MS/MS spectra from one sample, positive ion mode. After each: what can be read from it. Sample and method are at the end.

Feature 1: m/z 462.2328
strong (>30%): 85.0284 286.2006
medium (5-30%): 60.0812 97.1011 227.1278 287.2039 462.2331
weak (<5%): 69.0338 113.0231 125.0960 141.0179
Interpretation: Composition C21H36NO10+; not identified further. Likely class: Fatty Acyls. (p = 0.99). It comes off at 179 s.
Assigned peaks: 60.0812: C3H10N+ | 85.0284: C4H5O2+ | 97.1011: C7H13+ | 227.1278: C12H19O4+ | 286.2006: C15H28NO4+ loss of C6H8O6 | 462.2331: C21H36NO10+ precursor

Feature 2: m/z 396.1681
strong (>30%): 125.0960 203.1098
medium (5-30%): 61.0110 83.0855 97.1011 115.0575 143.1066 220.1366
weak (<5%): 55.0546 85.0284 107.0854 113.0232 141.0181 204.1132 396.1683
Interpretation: Best ion formula, uncertain: C16H30NO8S+. (p = 0.78). It comes off at 179 s.
Assigned peaks: 61.0110: C2H5S+ | 83.0855: C6H11+ | 85.0284: C4H5O2+ | 97.1011: C7H13+ | 115.0575: C6H11S+ | 125.0960: C8H13O+ | 143.1066: C8H15O2+ | 203.1098: C10H19O2S+ loss of C6H11NO6 | 220.1366: C10H22NO2S+ loss of C6H8O6 | 396.1683: C16H30NO8S+ precursor

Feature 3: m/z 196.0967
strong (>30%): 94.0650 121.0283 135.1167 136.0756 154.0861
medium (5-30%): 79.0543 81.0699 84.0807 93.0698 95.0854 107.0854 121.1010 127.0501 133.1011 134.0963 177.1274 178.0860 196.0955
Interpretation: Ion C10H14NO3+, likely [M+H]+ of C10H13NO3; structure open. (p = 0.87). It comes off at 183 s.
Assigned peaks: 79.0543: C6H7+ loss of C4H7NO3 | 81.0699: C6H9+ loss of C4H5NO3 | 84.0807: C5H10N+ loss of C5H4O3 | 93.0698: C7H9+ loss of C3H5NO3 | 94.0650: C6H8N+ loss of C4H6O3 | 95.0854: C7H11+ loss of C3H3NO3 | 107.0854: C8H11+ loss of C2H3NO3 | 121.0283: C7H5O2+ loss of C3H9NO | 121.1010: C9H13+ loss of CHNO3 | 134.0963: C9H12N+ loss of CH2O3 | 136.0756: C8H10NO+ loss of C2H4O2 | 154.0861: C8H12NO2+ loss of C2H2O | 178.0860: C10H12NO2+ loss of H2O | 196.0955: C10H14NO3+ precursor

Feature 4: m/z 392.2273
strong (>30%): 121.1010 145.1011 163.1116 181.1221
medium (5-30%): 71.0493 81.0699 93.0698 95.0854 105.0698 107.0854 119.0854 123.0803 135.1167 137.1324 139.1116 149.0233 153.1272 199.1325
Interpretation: Ion C18H34NO8+, likely [M+NH4]+ of C18H30O8; structure open. (p = 0.98). It comes off at 193 s.
Assigned peaks: 71.0493: C4H7O+ | 81.0699: C6H9+ | 93.0698: C7H9+ | 95.0854: C7H11+ | 105.0698: C8H9+ | 107.0854: C8H11+ | 119.0854: C9H11+ | 121.1010: C9H13+ | 123.0803: C8H11O+ | 135.1167: C10H15+ | 137.1324: C10H17+ | 139.1116: C9H15O+ | 145.1011: C11H13+ | 149.0233: C8H5O3+ | 153.1272: C10H17O+ | 163.1116: C11H15O+ | 181.1221: C11H17O2+ | 199.1325: C11H19O3+ loss of C7H15NO5

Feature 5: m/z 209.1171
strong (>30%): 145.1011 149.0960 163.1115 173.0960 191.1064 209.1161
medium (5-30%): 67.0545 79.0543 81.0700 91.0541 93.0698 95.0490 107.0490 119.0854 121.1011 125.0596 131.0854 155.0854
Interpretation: Composition C12H17O3+; not identified further. (p = 1.00). It comes off at 180 s.
Assigned peaks: 67.0545: C5H7+ loss of C7H10O3 | 79.0543: C6H7+ loss of C6H10O3 | 81.0700: C6H9+ loss of C6H8O3 | 91.0541: C7H7+ loss of C5H10O3 | 93.0698: C7H9+ loss of C5H8O3 | 95.0490: C6H7O+ loss of C6H10O2 | 107.0490: C7H7O+ loss of C5H10O2 | 119.0854: C9H11+ loss of C3H6O3 | 121.1011: C9H13+ loss of C3H4O3 | 125.0596: C7H9O2+ loss of C5H8O | 131.0854: C10H11+ loss of C2H6O3 | 145.1011: C11H13+ loss of CH2O2 + H2O | 149.0960: C10H13O+ loss of C2H4O2 | 155.0854: C12H11+ loss of 3 H2O | 163.1115: C11H15O+ loss of CH2O2 | 173.0960: C12H13O+ loss of 2 H2O | 191.1064: C12H15O2+ loss of H2O | 209.1161: C12H17O3+ precursor

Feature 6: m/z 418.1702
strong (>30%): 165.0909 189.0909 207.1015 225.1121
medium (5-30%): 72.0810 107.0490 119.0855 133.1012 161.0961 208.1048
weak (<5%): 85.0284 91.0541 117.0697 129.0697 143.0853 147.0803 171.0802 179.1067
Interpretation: Composition C18H28NO10+; not identified further. (p = 0.99). It comes off at 192 s.
Assigned peaks: 85.0284: C4H5O2+ | 107.0490: C7H7O+ | 119.0855: C9H11+ | 133.1012: C10H13+ | 143.0853: C11H11+ | 161.0961: C11H13O+ | 165.0909: C10H13O2+ | 189.0909: C12H13O2+ | 207.1015: C12H15O3+ | 225.1121: C12H17O4+ loss of C6H11NO6

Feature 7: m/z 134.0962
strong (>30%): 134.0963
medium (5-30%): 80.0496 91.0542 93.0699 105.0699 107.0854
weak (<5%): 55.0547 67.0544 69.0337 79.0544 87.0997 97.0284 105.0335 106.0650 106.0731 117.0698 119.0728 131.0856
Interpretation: Composition C9H12N+; not identified further. May be an in-source fragment. (p = 0.99). It comes off at 185 s.
Assigned peaks: 55.0547: C4H7+ loss of C5H5N | 67.0544: C5H7+ loss of C4H5N | 79.0544: C6H7+ loss of C3H5N | 80.0496: C5H6N+ loss of C4H6 | 91.0542: C7H7+ loss of C2H5N | 93.0699: C7H9+ loss of C2H3N | 105.0699: C8H9+ loss of CH3N | 106.0650: C7H8N+ loss of C2H4 | 107.0854: C8H11+ loss of HCN | 117.0698: C9H9+ loss of NH3 | 134.0963: C9H12N+ precursor

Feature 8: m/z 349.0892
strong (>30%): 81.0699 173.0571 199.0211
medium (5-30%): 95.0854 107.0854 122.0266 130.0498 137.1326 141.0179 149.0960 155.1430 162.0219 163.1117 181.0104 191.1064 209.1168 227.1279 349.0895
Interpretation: Ion C15H18NaO8+, likely [M+Na]+ of C15H18O8; structure open. Likely class: Organooxygen compounds. (p = 0.97). It comes off at 183 s.
Assigned peaks: 81.0699: C6H9+ | 95.0854: C7H11+ | 107.0854: C8H11+ | 141.0179: C6H5O4+ | 149.0960: C10H13O+ loss of C5H5NaO7 | 163.1117: C11H15O+ loss of C4H3NaO7 | 173.0571: C9H10NaO2+ loss of C6H8O6 | 181.0104: C6H6NaO5+ loss of C9H12O3 | 191.1064: C12H15O2+ loss of C3H3NaO6 | 199.0211: C6H8NaO6+ loss of C9H10O2 | 209.1168: C12H17O3+ loss of C3HNaO5 | 349.0895: C15H18NaO8+ precursor

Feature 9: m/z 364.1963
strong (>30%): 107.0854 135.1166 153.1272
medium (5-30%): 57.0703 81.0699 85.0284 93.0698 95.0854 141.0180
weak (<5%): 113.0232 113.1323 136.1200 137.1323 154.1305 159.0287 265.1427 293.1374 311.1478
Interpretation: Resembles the [M+NH4]+ spectrum of 2-(hydroxymethyl)-6-(6-hydroxy-6-methyl-3-propan-2-ylcyclohex-3-en-1-yl)oxyoxane-3,4,5-triol (CC(C)C1=CCC(C)(O)C(OC2OC(CO)C(O)C(O)C2O)C1, m/z 350.2173); the precursor differs by +O -H2. That gives C16H26O8 ([M+NH4]+). Likely change: CH2 oxidized to a carbonyl. Treat the relationship as a lead only. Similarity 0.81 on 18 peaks. It comes off at 191 s.
Assigned peaks: 57.0703: C4H9+ | 81.0699: C6H9+ | 85.0284: C4H5O2+ | 93.0698: C7H9+ | 95.0854: C7H11+ | 107.0854: C8H11+ | 135.1166: C10H15+ | 141.0180: C6H5O4+ | 153.1272: C10H17O+ | 159.0287: C6H7O5+

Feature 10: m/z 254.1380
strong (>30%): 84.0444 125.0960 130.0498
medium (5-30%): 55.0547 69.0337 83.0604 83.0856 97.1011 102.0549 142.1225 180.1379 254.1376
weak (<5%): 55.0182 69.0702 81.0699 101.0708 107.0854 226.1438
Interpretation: Composition C13H20NO4+; not identified further. Likely class: Carboxylic acids and derivatives. (p = 0.99). It comes off at 190 s.
Assigned peaks: 55.0547: C4H7+ loss of C9H13NO4 | 69.0337: C4H5O+ loss of C9H15NO3 | 83.0856: C6H11+ loss of C7H9NO4 | 84.0444: C4H6NO+ loss of C9H14O3 | 97.1011: C7H13+ loss of C6H7NO4 | 102.0549: C4H8NO2+ loss of C9H12O2 | 125.0960: C8H13O+ loss of C5H7NO3 | 130.0498: C5H8NO3+ loss of C8H12O | 142.1225: C8H16NO+ loss of C5H4O3 | 180.1379: C11H18NO+ loss of C2H2O3 | 254.1376: C13H20NO4+ precursor

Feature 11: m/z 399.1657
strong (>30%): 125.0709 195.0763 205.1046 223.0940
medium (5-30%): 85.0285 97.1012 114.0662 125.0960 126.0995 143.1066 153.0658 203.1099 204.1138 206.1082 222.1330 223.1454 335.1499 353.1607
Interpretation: Ion C20H23N4O5+, likely [M+H]+ of C20H22N4O5; structure open. Likely class: Carboxylic acids and derivatives. (p = 0.97). It comes off at 180 s.
Ranked candidates for C20H22N4O5 [M+H]+: 21% O=C(CC1NC(=O)C2CCCN2C1=O)NC(Cc1c[nH]c2ccccc12)C(=O)O (in silico) | 79% something else
Assigned peaks: 85.0285: C4H5O2+ | 97.1012: C7H13+ | 114.0662: C4H8N3O+ | 125.0709: C6H9N2O+ | 125.0960: C8H13O+ | 143.1066: C8H15O2+ | 153.0658: C7H9N2O2+ | 195.0763: C9H11N2O3+ | 204.1138: C11H14N3O+ loss of C9H9NO4 | 223.0940: C10H13N3O3+• | 335.1499: C19H19N4O2+ loss of CH2O2 + H2O | 353.1607: C19H21N4O3+ loss of CH2O2

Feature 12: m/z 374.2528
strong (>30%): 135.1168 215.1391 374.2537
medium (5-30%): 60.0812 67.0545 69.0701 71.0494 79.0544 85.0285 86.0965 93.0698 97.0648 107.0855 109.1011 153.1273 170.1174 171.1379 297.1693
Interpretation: Lipid: CAR 12:1;O2 (C19H35NO6, [M+H]+). It comes off at 182 s.
Assigned peaks: 60.0812: C3H10N+ | 67.0545: C5H7+ | 69.0701: C5H9+ | 71.0494: C4H7O+ | 79.0544: C6H7+ | 85.0285: C4H5O2+ | 86.0965: C5H12N+ | 93.0698: C7H9+ | 97.0648: C6H9O+ | 107.0855: C8H11+ | 109.1011: C8H13+ | 135.1168: C10H15+ | 153.1273: C10H17O+ | 170.1174: C9H16NO2+ | 171.1379: C10H19O2+ | 297.1693: C16H25O5+ loss of C3H11NO | 374.2537: C19H36NO6+ precursor

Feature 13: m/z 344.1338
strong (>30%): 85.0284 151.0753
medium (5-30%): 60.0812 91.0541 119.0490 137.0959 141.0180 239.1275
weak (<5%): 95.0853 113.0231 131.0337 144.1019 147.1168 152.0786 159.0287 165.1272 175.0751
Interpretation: Composition C15H22NO8+; not identified further. Likely class: Organooxygen compounds. (p = 1.00). It comes off at 182 s.
Assigned peaks: 85.0284: C4H5O2+ | 91.0541: C7H7+ | 113.0231: C5H5O3+ | 119.0490: C8H7O+ | 137.0959: C9H13O+ | 141.0180: C6H5O4+ | 151.0753: C9H11O2+ loss of C6H11NO6 | 159.0287: C6H7O5+ loss of C9H15NO3 | 239.1275: C13H19O4+ loss of C2H3NO4

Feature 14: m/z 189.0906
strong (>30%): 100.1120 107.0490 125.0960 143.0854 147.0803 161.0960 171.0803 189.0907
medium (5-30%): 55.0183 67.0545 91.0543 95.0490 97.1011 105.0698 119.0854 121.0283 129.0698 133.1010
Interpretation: Composition C12H13O2+; not identified further. May be an in-source fragment. (p = 1.00). It comes off at 191 s.
Assigned peaks: 55.0183: C3H3O+ loss of C9H10O | 67.0545: C5H7+ loss of C7H6O2 | 91.0543: C7H7+ loss of C5H6O2 | 95.0490: C6H7O+ loss of C6H6O | 105.0698: C8H9+ loss of C4H4O2 | 107.0490: C7H7O+ loss of C5H6O | 119.0854: C9H11+ loss of C3H2O2 | 121.0283: C7H5O2+ loss of C5H8 | 129.0698: C10H9+ loss of C2H4O2 | 133.1010: C10H13+ loss of C2O2 | 143.0854: C11H11+ loss of CH2O2 | 147.0803: C10H11O+ loss of C2H2O | 161.0960: C11H13O+ loss of CO | 171.0803: C12H11O+ loss of H2O | 189.0907: C12H13O2+ precursor

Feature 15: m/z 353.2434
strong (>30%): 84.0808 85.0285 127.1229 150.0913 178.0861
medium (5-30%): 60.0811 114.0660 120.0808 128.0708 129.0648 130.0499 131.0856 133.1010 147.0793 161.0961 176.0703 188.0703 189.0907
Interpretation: Formula only (level 4): C19H32N2O4, [M+H]+. It comes off at 182 s.
Assigned peaks: 60.0811: C3H10N+ | 84.0808: C5H10N+ | 85.0285: C4H5O2+ | 120.0808: C8H10N+ | 127.1229: C7H15N2+ | 128.0708: C6H10NO2+ | 129.0648: C5H9N2O2+ | 130.0499: C5H8NO3+ | 131.0856: C10H11+ | 133.1010: C10H13+ | 150.0913: C9H12NO+ | 161.0961: C11H13O+ loss of C8H20N2O3 | 176.0703: C10H10NO2+ loss of C9H23NO2 | 178.0861: C10H12NO2+ loss of C9H21NO2 | 188.0703: C11H10NO2+ loss of C8H23NO2 | 189.0907: C12H13O2+ loss of C7H20N2O2

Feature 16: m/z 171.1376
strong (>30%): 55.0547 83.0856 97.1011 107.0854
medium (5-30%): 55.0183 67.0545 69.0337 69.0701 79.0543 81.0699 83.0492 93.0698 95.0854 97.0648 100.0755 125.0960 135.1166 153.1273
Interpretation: Composition C10H19O2+; not identified further. (p = 1.00). It comes off at 194 s.
Assigned peaks: 55.0183: C3H3O+ loss of C7H16O | 55.0547: C4H7+ loss of C6H12O2 | 67.0545: C5H7+ loss of C5H12O2 | 69.0337: C4H5O+ loss of C6H14O | 69.0701: C5H9+ loss of C5H10O2 | 79.0543: C6H7+ loss of C4H12O2 | 81.0699: C6H9+ loss of C4H10O2 | 83.0492: C5H7O+ loss of C5H12O | 83.0856: C6H11+ loss of C4H8O2 | 93.0698: C7H9+ loss of C3H10O2 | 95.0854: C7H11+ loss of C3H8O2 | 97.0648: C6H9O+ loss of C4H10O | 97.1011: C7H13+ loss of C3H6O2 | 107.0854: C8H11+ loss of C2H8O2 | 125.0960: C8H13O+ loss of C2H6O | 135.1166: C10H15+ loss of 2 H2O | 153.1273: C10H17O+ loss of H2O

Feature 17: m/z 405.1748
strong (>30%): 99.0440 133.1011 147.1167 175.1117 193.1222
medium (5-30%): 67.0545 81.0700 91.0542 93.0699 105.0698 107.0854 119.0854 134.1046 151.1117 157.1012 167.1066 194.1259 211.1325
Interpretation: Ion C18H29O10+, likely [M+H]+ of C18H28O10; structure open. (p = 0.88). It comes off at 184 s.
Assigned peaks: 67.0545: C5H7+ | 81.0700: C6H9+ | 91.0542: C7H7+ | 93.0699: C7H9+ | 99.0440: C5H7O2+ | 105.0698: C8H9+ | 107.0854: C8H11+ | 119.0854: C9H11+ | 133.1011: C10H13+ | 147.1167: C11H15+ | 151.1117: C10H15O+ | 157.1012: C12H13+ | 167.1066: C10H15O2+ | 175.1117: C12H15O+ | 193.1222: C12H17O2+ | 211.1325: C12H19O3+ loss of C6H10O7

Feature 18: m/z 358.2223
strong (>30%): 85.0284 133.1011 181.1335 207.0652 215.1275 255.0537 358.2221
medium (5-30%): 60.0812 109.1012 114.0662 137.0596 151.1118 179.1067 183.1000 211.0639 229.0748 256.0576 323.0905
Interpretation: Fragments are those of a acylcarnitine. Mass fits CAR 11:2;O2, C18H31NO6, as [M+H]+. It comes off at 178 s.
Assigned peaks: 60.0812: C3H10N+ | 85.0284: C4H5O2+ | 109.1012: C8H13+ | 133.1011: C10H13+ | 137.0596: C8H9O2+ | 151.1118: C10H15O+ | 179.1067: C11H15O2+ loss of C7H17NO4 | 215.1275: C11H19O4+ loss of C7H13NO2 | 358.2221: C18H32NO6+ precursor

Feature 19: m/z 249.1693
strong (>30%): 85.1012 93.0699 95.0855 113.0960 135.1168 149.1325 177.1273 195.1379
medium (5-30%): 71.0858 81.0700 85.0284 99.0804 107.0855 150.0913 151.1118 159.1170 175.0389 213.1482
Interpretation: Ion C12H25O5+, likely [M+H]+ of C12H24O5; structure open. (p = 1.00). It comes off at 187 s.
Assigned peaks: 71.0858: C5H11+ loss of C7H14O5 | 81.0700: C6H9+ loss of C6H16O5 | 85.0284: C4H5O2+ loss of C8H20O3 | 85.1012: C6H13+ loss of C6H12O5 | 93.0699: C7H9+ loss of C5H16O5 | 95.0855: C7H11+ loss of C5H14O5 | 99.0804: C6H11O+ loss of C6H14O4 | 107.0855: C8H11+ loss of C4H14O5 | 113.0960: C7H13O+ loss of C5H12O4 | 135.1168: C10H15+ loss of C2H10O5 | 149.1325: C11H17+ loss of CH8O5 | 151.1118: C10H15O+ loss of C2H10O4 | 159.1170: C12H15+ loss of H10O5 | 177.1273: C12H17O+ loss of H8O4 | 195.1379: C12H19O2+ loss of 3 H2O | 213.1482: C12H21O3+ loss of 2 H2O

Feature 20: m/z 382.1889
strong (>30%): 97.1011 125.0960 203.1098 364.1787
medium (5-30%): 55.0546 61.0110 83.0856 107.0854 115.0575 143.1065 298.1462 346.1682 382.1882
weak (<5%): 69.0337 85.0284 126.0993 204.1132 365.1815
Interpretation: Best ion formula, uncertain: C16H32NO7S+. (p = 0.51). It comes off at 190 s.
Assigned peaks: 55.0546: C4H7+ | 61.0110: C2H5S+ | 83.0856: C6H11+ | 85.0284: C4H5O2+ | 97.1011: C7H13+ | 107.0854: C8H11+ | 115.0575: C6H11S+ | 125.0960: C8H13O+ | 143.1065: C8H15O2+ | 203.1098: C10H19O2S+ loss of C6H13NO5 | 298.1462: C15H24NO3S+ loss of CH8O4 | 346.1682: C16H28NO5S+ loss of 2 H2O | 364.1787: C16H30NO6S+ loss of H2O | 382.1882: C16H32NO7S+ precursor

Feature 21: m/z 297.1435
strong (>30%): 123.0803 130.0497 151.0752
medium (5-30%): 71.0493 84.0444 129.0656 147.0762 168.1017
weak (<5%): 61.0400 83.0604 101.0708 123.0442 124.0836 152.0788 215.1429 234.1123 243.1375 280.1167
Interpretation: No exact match. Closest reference: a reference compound, NC(=O)CCC(NC(=O)CCc1ccccc1)C(=O)O ([M+H]+ 279.1339), shifted by +18.0106 (+H2O). That gives C14H21N2O5+. Probably water added: a hydrated form, or a less dehydrated ion of the same compound; the site is not known. The link is tentative. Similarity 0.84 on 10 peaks. It comes off at 193 s.
Assigned peaks: 83.0604: C4H7N2+ | 84.0444: C4H6NO+ | 101.0708: C4H9N2O+ loss of C10H12O4 | 123.0803: C8H11O+ loss of C6H10N2O4 | 129.0656: C5H9N2O2+ loss of C9H12O3 | 130.0497: C5H8NO3+ loss of C9H13NO2 | 147.0762: C5H11N2O3+ loss of C9H10O2 | 151.0752: C9H11O2+ loss of C5H10N2O3 | 168.1017: C9H14NO2+ loss of C5H7NO3 | 280.1167: C14H18NO5+ loss of NH3

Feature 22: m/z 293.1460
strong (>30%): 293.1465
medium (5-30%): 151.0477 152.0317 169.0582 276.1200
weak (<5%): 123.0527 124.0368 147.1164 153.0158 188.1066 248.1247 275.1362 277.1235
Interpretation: Composition C13H22N2NaO4+; not identified further. Likely class: Carboxylic acids and derivatives. (p = 1.00). It comes off at 189 s.
Assigned peaks: 123.0527: C4H8N2NaO+ loss of C9H14O3 | 124.0368: C4H7NNaO2+ loss of C9H15NO2 | 151.0477: C5H8N2NaO2+ loss of C8H14O2 | 152.0317: C5H7NNaO3+ loss of C8H15NO | 153.0158: C5H6NaO4+ loss of C8H16N2 | 169.0582: C5H10N2NaO3+ loss of C8H12O | 188.1066: C12H14NO+ loss of CH8NNaO3 | 248.1247: C12H19NNaO3+ loss of CH3NO | 275.1362: C13H20N2NaO3+ loss of H2O | 276.1200: C13H19NNaO4+ loss of NH3 | 293.1465: C13H22N2NaO4+ precursor

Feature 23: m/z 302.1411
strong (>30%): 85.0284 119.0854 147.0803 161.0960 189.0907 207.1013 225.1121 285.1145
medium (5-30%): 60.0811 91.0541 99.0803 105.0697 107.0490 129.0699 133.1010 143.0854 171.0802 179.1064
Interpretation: Composition C14H24NO4S+; not identified further. (p = 0.92). It comes off at 183 s.
Assigned peaks: 85.0284: C4H5O2+ | 91.0541: C7H7+ | 99.0803: C6H11O+ | 105.0697: C8H9+ loss of C6H15NO4S | 107.0490: C7H7O+ loss of C7H17NO3S | 119.0854: C9H11+ loss of C5H13NO4S | 129.0699: C10H9+ loss of C4H15NO4S | 133.1010: C10H13+ loss of C4H11NO4S | 143.0854: C11H11+ loss of C3H13NO4S | 147.0803: C10H11O+ loss of C4H13NO3S | 161.0960: C11H13O+ loss of C3H11NO3S | 171.0802: C12H11O+ loss of C2H13NO3S | 179.1064: C11H15O2+ loss of C3H9NO2S | 189.0907: C12H13O2+ loss of C2H11NO2S | 207.1013: C12H15O3+ loss of C2H9NOS | 225.1121: C12H17O4+ loss of C2H7NS | 285.1145: C14H21O4S+ loss of NH3

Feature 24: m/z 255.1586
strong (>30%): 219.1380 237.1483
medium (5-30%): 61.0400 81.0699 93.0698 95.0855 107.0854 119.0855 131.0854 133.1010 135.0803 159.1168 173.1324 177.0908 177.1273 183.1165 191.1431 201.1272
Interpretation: Ion C14H23O4+, likely [M+H]+ of C14H22O4; structure open. (p = 0.90). It comes off at 183 s.
Assigned peaks: 81.0699: C6H9+ loss of C8H14O4 | 93.0698: C7H9+ loss of C7H14O4 | 95.0855: C7H11+ loss of C7H12O4 | 107.0854: C8H11+ loss of C6H12O4 | 119.0855: C9H11+ loss of C5H12O4 | 131.0854: C10H11+ loss of C4H12O4 | 133.1010: C10H13+ loss of C4H10O4 | 135.0803: C9H11O+ loss of C5H12O3 | 159.1168: C12H15+ loss of C2H8O4 | 173.1324: C13H17+ loss of CH6O4 | 177.0908: C11H13O2+ loss of C3H10O2 | 177.1273: C12H17O+ loss of C2H6O3 | 183.1165: C14H15+ loss of H8O4 | 191.1431: C13H19O+ loss of CH2O2 + H2O | 201.1272: C14H17O+ loss of 3 H2O | 219.1380: C14H19O2+ loss of 2 H2O | 237.1483: C14H21O3+ loss of H2O

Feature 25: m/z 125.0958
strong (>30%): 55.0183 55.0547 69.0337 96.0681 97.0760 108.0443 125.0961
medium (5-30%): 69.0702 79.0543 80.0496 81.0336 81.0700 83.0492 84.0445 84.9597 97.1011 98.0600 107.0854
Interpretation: Composition C8H13O+; not identified further. (p = 0.93). It comes off at 189 s.
Assigned peaks: 55.0183: C3H3O+ loss of C5H10 | 55.0547: C4H7+ loss of C4H6O | 69.0337: C4H5O+ loss of C4H8 | 69.0702: C5H9+ loss of C3H4O | 79.0543: C6H7+ loss of C2H6O | 81.0336: C5H5O+ loss of C3H8 | 81.0700: C6H9+ loss of C2H4O | 83.0492: C5H7O+ loss of C3H6 | 97.1011: C7H13+ loss of CO | 107.0854: C8H11+ loss of H2O | 125.0961: C8H13O+ precursor

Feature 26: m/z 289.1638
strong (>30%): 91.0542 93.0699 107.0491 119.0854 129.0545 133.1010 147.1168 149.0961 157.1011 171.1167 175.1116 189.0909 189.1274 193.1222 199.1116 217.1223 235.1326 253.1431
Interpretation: Ion C14H25O6+, likely [M+H]+ of C14H24O6; structure open. (p = 0.95). It comes off at 181 s.
Assigned peaks: 91.0542: C7H7+ loss of C7H18O6 | 93.0699: C7H9+ loss of C7H16O6 | 107.0491: C7H7O+ loss of C7H18O5 | 119.0854: C9H11+ loss of C5H14O6 | 129.0545: C6H9O3+ loss of C8H16O3 | 133.1010: C10H13+ loss of C4H12O6 | 147.1168: C11H15+ loss of C3H10O6 | 149.0961: C10H13O+ loss of C4H12O5 | 157.1011: C12H13+ loss of C2H12O6 | 171.1167: C13H15+ loss of CH10O6 | 175.1116: C12H15O+ loss of C2H10O5 | 189.0909: C12H13O2+ loss of C2H12O4 | 189.1274: C13H17O+ loss of CH8O5 | 193.1222: C12H17O2+ loss of C2H8O4 | 199.1116: C14H15O+ loss of H10O5 | 217.1223: C14H17O2+ loss of H8O4 | 235.1326: C14H19O3+ loss of 3 H2O | 253.1431: C14H21O4+ loss of 2 H2O

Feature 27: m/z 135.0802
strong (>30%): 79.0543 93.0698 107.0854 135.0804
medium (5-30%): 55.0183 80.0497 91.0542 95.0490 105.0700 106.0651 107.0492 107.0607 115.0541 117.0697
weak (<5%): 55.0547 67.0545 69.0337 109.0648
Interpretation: Composition C9H11O+; not identified further. (p = 1.00). It comes off at 179 s.
Assigned peaks: 55.0183: C3H3O+ loss of C6H8 | 55.0547: C4H7+ loss of C5H4O | 67.0545: C5H7+ loss of C4H4O | 69.0337: C4H5O+ loss of C5H6 | 79.0543: C6H7+ loss of C3H4O | 91.0542: C7H7+ loss of C2H4O | 93.0698: C7H9+ loss of C2H2O | 95.0490: C6H7O+ loss of C3H4 | 105.0700: C8H9+ loss of CH2O | 107.0492: C7H7O+ loss of C2H4 | 107.0854: C8H11+ loss of CO | 109.0648: C7H9O+ loss of C2H2 | 117.0697: C9H9+ loss of H2O | 135.0804: C9H11O+ precursor

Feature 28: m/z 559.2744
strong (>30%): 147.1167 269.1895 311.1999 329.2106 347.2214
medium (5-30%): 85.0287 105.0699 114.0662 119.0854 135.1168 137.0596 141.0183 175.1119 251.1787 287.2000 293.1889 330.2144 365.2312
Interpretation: Ion C27H43O12+, likely [M+H]+ of C27H42O12; structure open. Likely class: Steroids and steroid derivatives. (p = 0.94). It comes off at 183 s.
Assigned peaks: 85.0287: C4H5O2+ | 105.0699: C8H9+ | 119.0854: C9H11+ | 135.1168: C10H15+ | 137.0596: C8H9O2+ | 141.0183: C6H5O4+ | 147.1167: C11H15+ | 175.1119: C12H15O+ | 251.1787: C19H23+ | 269.1895: C19H25O+ | 287.2000: C19H27O2+ | 293.1889: C21H25O+ | 329.2106: C21H29O3+ | 347.2214: C21H31O4+ | 365.2312: C21H33O5+ loss of C6H10O7

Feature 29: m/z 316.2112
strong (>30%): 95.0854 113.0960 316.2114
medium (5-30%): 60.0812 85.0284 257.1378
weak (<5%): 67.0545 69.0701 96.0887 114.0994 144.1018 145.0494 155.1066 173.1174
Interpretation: Ion C16H30NO5+, likely [M+H]+ of C16H29NO5; structure open. (p = 0.90). It comes off at 181 s.
Assigned peaks: 60.0812: C3H10N+ | 85.0284: C4H5O2+ | 95.0854: C7H11+ | 113.0960: C7H13O+ | 144.1018: C7H14NO2+ loss of C9H16O3 | 257.1378: C13H21O5+ loss of C3H9N | 316.2114: C16H30NO5+ precursor

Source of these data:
Organism: Homo sapiens
Acquired on: Q Exactive
Study design: Urine from children with or without type 1 diabetes and with normal weight or overweight was profiled by untargeted LC-MS/MS. The dataset served as a test set for Ion Identity Molecular Networking. Solvent blanks were included.
Method: C18 RP-UHPLC, positive mode, Q Exactive
Material: urine
Clinical group: type 1 diabetes, overweight
Data set: IIN - Seed Urine Data
